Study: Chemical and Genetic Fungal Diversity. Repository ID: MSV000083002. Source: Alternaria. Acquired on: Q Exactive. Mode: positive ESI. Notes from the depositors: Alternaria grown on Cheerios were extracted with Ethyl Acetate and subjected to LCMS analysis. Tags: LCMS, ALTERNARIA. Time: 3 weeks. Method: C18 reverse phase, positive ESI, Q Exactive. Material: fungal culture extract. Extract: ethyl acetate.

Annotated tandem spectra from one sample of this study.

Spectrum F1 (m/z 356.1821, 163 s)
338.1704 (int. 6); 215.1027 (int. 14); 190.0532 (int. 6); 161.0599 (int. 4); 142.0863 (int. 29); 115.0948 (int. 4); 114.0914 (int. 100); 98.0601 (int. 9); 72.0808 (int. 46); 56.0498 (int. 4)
The ion is C16H26N3O6+. (p = 0.95).
Annotated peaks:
- 338.1704 C16H24N3O5+ (H2O lost)
- 215.1027 C9H15N2O4+
- 142.0863 C7H12NO2+
- 114.0914 C6H12NO+
- 98.0601 C5H8NO+
- 72.0808 C4H10N+

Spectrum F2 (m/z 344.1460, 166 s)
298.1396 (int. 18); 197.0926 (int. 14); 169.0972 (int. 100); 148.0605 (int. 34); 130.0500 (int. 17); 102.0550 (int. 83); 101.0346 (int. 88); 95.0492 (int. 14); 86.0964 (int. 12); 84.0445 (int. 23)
C14H22N3O7+; most likely C14H21N3O7 as [M+H]+. No structure assigned. Class: Carboxylic acids and derivatives. (p = 0.98).
Annotated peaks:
- 298.1396 C13H20N3O5+ (CH2O2 lost)
- 197.0926 C9H13N2O3+
- 169.0972 C8H13N2O2+
- 148.0605 C5H10NO4+
- 130.0500 C5H8NO3+
- 102.0550 C4H8NO2+
- 101.0346 C3H5N2O2+
- 95.0492 C6H7O+
- 86.0964 C5H12N+
- 84.0445 C4H6NO+

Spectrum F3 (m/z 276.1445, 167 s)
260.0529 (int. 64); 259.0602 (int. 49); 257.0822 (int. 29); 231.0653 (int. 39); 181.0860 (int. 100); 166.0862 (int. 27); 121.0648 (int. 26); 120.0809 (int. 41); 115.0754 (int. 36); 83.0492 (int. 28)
The ion is C12H22NO6+. (p = 0.96).
Annotated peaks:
- 181.0860 C10H13O3+ (C2H9NO3 lost)
- 166.0862 C9H12NO2+
- 121.0648 C8H9O+
- 115.0754 C6H11O2+
- 83.0492 C5H7O+
